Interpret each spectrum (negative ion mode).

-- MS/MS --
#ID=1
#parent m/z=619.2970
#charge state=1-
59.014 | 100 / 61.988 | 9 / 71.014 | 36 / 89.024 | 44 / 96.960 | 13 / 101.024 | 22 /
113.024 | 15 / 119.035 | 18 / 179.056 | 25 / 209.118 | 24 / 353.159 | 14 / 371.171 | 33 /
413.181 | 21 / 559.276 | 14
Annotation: Composition C29H47O14-; not identified further. Class: Prenol lipids. Confidence 0.99. Energy setting: 27.5.

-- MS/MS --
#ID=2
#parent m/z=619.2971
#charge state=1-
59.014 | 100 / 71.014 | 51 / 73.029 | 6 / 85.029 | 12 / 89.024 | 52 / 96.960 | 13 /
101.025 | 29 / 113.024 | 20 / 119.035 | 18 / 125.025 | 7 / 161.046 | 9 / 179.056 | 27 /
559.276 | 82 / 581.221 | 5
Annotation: Composition C29H47O14-; not identified further. Class: Prenol lipids. Confidence 0.99. Energy setting: 27.5.

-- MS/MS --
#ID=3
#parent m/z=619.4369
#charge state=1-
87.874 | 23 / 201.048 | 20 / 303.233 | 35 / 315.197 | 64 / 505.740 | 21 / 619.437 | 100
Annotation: Composition C40H59O5-; not identified further. Confidence 0.95. Energy setting: 27.5.

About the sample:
Organism listed for the study: Ardisia japonica
Acquired on: Q Exactive
Project: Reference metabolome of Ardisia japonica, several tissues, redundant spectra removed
